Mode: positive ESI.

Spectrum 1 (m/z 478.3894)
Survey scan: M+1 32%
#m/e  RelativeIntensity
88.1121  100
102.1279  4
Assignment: Composition C29H52NO4+; not identified further. Retention time: 13.7 min. Energy setting: 22.5.
Assigned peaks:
- 88.1121 C5H14N+

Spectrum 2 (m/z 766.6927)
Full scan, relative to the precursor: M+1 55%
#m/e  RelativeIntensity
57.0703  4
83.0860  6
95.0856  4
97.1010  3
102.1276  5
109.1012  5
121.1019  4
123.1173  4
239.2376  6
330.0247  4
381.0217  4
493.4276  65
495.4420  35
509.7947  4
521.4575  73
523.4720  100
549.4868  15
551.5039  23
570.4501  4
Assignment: [M+NH4]+ of TG 44:1, C47H88O6 (rule-based lipid annotation). Retention time: 13.5 min. Energy setting: 22.5.
Assigned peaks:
- 83.0860 C6H11+
- 102.1276 C6H16N+
- 109.1012 C8H13+
- 239.2376 C16H31O+
- 493.4276 C31H57O4+
- 495.4420 C31H59O4+
- 521.4575 C33H61O4+
- 523.4720 C33H63O4+
- 549.4868 C35H65O4+
- 551.5039 C35H67O4+

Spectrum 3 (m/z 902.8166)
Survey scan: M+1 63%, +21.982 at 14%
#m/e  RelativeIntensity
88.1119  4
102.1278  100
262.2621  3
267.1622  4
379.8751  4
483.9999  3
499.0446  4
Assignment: Composition C57H108NO6+; not identified further. Retention time: 13.5 min. Energy setting: 22.5.

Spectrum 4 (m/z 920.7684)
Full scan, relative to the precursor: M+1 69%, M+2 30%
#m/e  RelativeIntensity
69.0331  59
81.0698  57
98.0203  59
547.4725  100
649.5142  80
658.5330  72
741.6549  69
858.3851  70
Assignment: [M+NH4]+ of TG 56:8, C59H98O6 (rule-based lipid annotation). Retention time: 13.4 min. Energy setting: 22.5.
Assigned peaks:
- 69.0331 C4H5O+
- 81.0698 C6H9+
- 547.4725 C35H63O4+
- 658.5330 C45H70O3+•
- 741.6549 C52H85O2+

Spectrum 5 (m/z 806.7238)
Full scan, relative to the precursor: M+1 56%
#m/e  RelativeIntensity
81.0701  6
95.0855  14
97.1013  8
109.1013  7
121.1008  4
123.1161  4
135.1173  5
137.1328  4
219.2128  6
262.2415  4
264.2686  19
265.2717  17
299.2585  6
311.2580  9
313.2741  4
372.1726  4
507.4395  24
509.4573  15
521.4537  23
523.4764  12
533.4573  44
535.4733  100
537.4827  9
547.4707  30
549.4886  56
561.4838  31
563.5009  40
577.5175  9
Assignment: [M+NH4]+ of TG 47:2, C50H92O6 (rule-based lipid annotation). Retention time: 13.7 min. Energy setting: 22.5.
Assigned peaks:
- 81.0701 C6H9+
- 95.0855 C7H11+
- 97.1013 C7H13+
- 109.1013 C8H13+
- 121.1008 C9H13+
- 135.1173 C10H15+
- 137.1328 C10H17+
- 264.2686 C18H34N+
- 299.2585 C18H35O3+
- 311.2580 C19H35O3+
- 313.2741 C19H37O3+
- 507.4395 C32H59O4+
- 509.4573 C32H61O4+
- 521.4537 C33H61O4+
- 533.4573 C34H61O4+
- 535.4733 C34H63O4+
- 547.4707 C35H63O4+
- 549.4886 C35H65O4+
- 563.5009 C36H67O4+
- 577.5175 C37H69O4+

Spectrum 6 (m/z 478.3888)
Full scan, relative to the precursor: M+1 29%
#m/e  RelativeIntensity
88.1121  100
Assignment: Composition C29H52NO4+; not identified further. Retention time: 13.8 min. Energy setting: 22.5.
Assigned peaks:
- 88.1121 C5H14N+

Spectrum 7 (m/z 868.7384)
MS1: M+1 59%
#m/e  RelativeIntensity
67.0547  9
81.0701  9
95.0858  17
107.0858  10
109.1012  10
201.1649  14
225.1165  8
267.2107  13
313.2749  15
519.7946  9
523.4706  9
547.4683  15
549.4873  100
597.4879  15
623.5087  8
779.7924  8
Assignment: Ion C55H98NO6+, likely [M+NH4]+ of C55H94O6; structure open. Retention time: 13.4 min. Energy setting: 22.5.
Assigned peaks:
- 67.0547 C5H7+
- 81.0701 C6H9+
- 95.0858 C7H11+
- 107.0858 C8H11+
- 109.1012 C8H13+
- 201.1649 C15H21+
- 267.2107 C20H27+
- 313.2749 C19H37O3+
- 523.4706 C33H63O4+
- 549.4873 C35H65O4+
- 597.4879 C39H65O4+

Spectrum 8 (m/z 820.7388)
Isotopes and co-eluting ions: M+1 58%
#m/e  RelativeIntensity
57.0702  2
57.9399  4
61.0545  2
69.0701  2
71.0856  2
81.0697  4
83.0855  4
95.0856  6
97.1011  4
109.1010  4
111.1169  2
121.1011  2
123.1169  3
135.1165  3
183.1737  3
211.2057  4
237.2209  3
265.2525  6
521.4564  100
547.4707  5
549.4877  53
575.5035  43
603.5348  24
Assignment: Level 3: TG 48:2 | C51H94O6 | [M+NH4]+. Retention time: 13.8 min. Energy setting: 22.5.
Assigned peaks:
- 81.0697 C6H9+
- 95.0856 C7H11+
- 97.1011 C7H13+
- 265.2525 C18H33O+
- 521.4564 C33H61O4+
- 547.4707 C35H63O4+
- 549.4877 C35H65O4+
- 575.5035 C37H67O4+
- 603.5348 C39H71O4+

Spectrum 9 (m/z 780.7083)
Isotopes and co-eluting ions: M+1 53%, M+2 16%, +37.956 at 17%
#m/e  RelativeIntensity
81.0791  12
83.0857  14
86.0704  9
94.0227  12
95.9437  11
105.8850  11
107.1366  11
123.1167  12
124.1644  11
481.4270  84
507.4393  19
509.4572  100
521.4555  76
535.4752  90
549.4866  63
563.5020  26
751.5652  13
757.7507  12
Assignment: triacylglycerol; TG 45:1; C48H90O6; [M+NH4]+. Retention time: 13.4 min. Energy setting: 22.5.
Assigned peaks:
- 83.0857 C6H11+
- 123.1167 C9H15+
- 481.4270 C30H57O4+
- 507.4393 C32H59O4+
- 509.4572 C32H61O4+
- 521.4555 C33H61O4+
- 535.4752 C34H63O4+
- 549.4866 C35H65O4+
- 563.5020 C36H67O4+

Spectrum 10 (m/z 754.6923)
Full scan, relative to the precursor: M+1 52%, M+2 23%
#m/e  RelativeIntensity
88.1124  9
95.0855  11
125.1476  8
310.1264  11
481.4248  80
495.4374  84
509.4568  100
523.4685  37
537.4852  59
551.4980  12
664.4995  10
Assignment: [M+NH4]+ of TG 43:0, C46H88O6 (rule-based lipid annotation). Retention time: 13.6 min. Energy setting: 22.5.
Assigned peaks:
- 88.1124 C5H14N+
- 95.0855 C7H11+
- 481.4248 C30H57O4+
- 509.4568 C32H61O4+
- 537.4852 C34H65O4+

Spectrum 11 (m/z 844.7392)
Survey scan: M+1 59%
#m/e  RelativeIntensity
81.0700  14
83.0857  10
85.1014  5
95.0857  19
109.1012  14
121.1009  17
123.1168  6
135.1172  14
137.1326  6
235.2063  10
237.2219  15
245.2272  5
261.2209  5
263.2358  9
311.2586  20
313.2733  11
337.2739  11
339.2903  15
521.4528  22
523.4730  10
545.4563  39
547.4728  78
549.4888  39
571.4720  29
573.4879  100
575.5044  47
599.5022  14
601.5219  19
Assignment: Lipid: TG 50:4 (C53H94O6, [M+NH4]+). Sum composition; the individual chains are not resolved. Retention time: 13.6 min. Energy setting: 22.5.
Assigned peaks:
- 81.0700 C6H9+
- 83.0857 C6H11+
- 85.1014 C6H13+
- 95.0857 C7H11+
- 109.1012 C8H13+
- 121.1009 C9H13+
- 123.1168 C9H15+
- 135.1172 C10H15+
- 137.1326 C10H17+
- 235.2063 C16H27O+
- 237.2219 C16H29O+
- 245.2272 C18H29+
- 261.2209 C18H29O+
- 263.2358 C18H31O+
- 311.2586 C19H35O3+
- 313.2733 C19H37O3+
- 337.2739 C21H37O3+
- 339.2903 C21H39O3+
- 523.4730 C33H63O4+
- 545.4563 C35H61O4+
- 547.4728 C35H63O4+
- 549.4888 C35H65O4+
- 571.4720 C37H63O4+
- 573.4879 C37H65O4+
- 575.5044 C37H67O4+
- 599.5022 C39H67O4+
- 601.5219 C39H69O4+

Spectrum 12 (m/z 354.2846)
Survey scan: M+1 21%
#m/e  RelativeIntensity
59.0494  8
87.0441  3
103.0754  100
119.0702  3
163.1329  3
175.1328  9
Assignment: Ion C17H40NO6+, likely [M+NH4]+ of C17H36O6; structure open. Retention time: 13.8 min. Energy setting: 22.5.
Structure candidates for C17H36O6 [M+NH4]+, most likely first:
- CCCCOCCOCCOCOCCOCCOCCCC (0.24)
- not listed (0.76)
Assigned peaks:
- 59.0494 C3H7O+
- 103.0754 C5H11O2+
- 175.1328 C9H19O3+

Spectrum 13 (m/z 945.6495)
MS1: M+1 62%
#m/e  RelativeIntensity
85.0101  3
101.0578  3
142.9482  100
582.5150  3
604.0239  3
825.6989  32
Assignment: No annotation. Retention time: 13.8 min. Energy setting: 22.5.

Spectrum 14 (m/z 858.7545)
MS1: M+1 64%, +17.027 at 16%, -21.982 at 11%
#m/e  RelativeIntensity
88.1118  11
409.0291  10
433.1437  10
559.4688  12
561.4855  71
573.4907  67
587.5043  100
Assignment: Composition C54H100NO6+; not identified further. Retention time: 13.7 min. Energy setting: 22.5.
Assigned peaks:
- 559.4688 C36H63O4+
- 561.4855 C36H65O4+
- 573.4907 C37H65O4+
- 587.5043 C38H67O4+

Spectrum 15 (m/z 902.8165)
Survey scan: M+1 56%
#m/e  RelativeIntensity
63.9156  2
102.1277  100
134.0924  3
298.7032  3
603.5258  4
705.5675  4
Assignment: Composition C57H108NO6+; not identified further. Class: Glycerolipids. Retention time: 13.4 min. Energy setting: 22.5.

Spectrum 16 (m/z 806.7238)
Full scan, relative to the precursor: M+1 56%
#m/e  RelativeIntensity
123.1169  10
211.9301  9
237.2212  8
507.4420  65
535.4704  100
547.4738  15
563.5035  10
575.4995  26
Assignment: Lipid: TG 47:2 (C50H92O6, [M+NH4]+). Only the total of carbons and double bonds is known. Retention time: 13.5 min. Energy setting: 22.5.
Assigned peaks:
- 123.1169 C9H15+
- 237.2212 C16H29O+
- 507.4420 C32H59O4+
- 535.4704 C34H63O4+
- 547.4738 C35H63O4+
- 563.5035 C36H67O4+

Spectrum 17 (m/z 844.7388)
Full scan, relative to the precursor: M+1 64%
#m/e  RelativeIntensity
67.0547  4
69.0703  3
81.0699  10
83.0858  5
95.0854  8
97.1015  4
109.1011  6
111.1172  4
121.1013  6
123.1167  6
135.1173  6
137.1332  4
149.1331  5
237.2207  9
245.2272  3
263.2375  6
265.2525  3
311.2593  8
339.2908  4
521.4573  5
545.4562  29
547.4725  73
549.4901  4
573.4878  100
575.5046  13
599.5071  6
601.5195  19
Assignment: Level 3: TG 50:4 | C53H94O6 | [M+NH4]+. Retention time: 13.5 min. Energy setting: 22.5.
Assigned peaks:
- 81.0699 C6H9+
- 83.0858 C6H11+
- 95.0854 C7H11+
- 97.1015 C7H13+
- 109.1011 C8H13+
- 121.1013 C9H13+
- 123.1167 C9H15+
- 135.1173 C10H15+
- 149.1331 C11H17+
- 237.2207 C16H29O+
- 263.2375 C18H31O+
- 311.2593 C19H35O3+
- 521.4573 C33H61O4+
- 545.4562 C35H61O4+
- 547.4725 C35H63O4+
- 573.4878 C37H65O4+
- 575.5046 C37H67O4+
- 601.5195 C39H69O4+

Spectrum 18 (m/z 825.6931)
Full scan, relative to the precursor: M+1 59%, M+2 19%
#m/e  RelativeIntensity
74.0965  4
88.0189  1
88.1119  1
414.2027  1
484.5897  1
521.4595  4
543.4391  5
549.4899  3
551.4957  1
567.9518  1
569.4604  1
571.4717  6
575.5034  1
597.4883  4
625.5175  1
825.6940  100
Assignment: Ion C51H94NaO6+, likely [M+Na]+ of C51H94O6; structure open. Retention time: 13.8 min. Energy setting: 22.5.
Assigned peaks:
- 549.4899 C35H65O4+
- 597.4883 C37H66NaO4+
- 625.5175 C39H70NaO4+
- 825.6940 C51H94NaO6+ (precursor)

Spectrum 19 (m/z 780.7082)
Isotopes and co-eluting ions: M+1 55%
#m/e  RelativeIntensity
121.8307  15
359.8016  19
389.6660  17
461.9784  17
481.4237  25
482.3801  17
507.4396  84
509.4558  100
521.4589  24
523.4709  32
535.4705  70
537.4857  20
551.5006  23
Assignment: triacylglycerol; TG 45:1; C48H90O6; [M+NH4]+. Retention time: 13.7 min. Energy setting: 22.5.
Assigned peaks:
- 481.4237 C30H57O4+
- 507.4396 C32H59O4+
- 509.4558 C32H61O4+
- 521.4589 C33H61O4+
- 523.4709 C33H63O4+
- 535.4705 C34H63O4+
- 537.4857 C34H65O4+
- 551.5006 C35H67O4+

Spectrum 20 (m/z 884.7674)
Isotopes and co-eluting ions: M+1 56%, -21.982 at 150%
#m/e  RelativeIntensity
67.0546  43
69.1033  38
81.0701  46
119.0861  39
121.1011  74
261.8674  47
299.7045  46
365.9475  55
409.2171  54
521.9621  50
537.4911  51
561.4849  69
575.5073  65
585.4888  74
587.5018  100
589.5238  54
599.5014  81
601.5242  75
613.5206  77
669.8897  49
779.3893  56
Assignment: Composition C56H102NO6+; not identified further. Retention time: 13.8 min. Energy setting: 22.5.
Assigned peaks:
- 67.0546 C5H7+
- 81.0701 C6H9+
- 119.0861 C9H11+
- 121.1011 C9H13+
- 537.4911 C37H63NO+•
- 561.4849 C36H65O4+
- 585.4888 C38H65O4+
- 587.5018 C38H67O4+
- 599.5014 C39H67O4+
- 613.5206 C40H69O4+

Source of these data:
Sample origin: Homo sapiens
Acquired on: Thermo Q Exactive Orbitrap
Run details: material: HepG2 cells; strain: HepG2; treatment: desaturase inhibitor; time: 24 h; method: Reversed phase; Acquity CSH C18 (100 x 2.1mm, 1.7um)
Title: Monophasic lipidomics extraction in cancer cell line
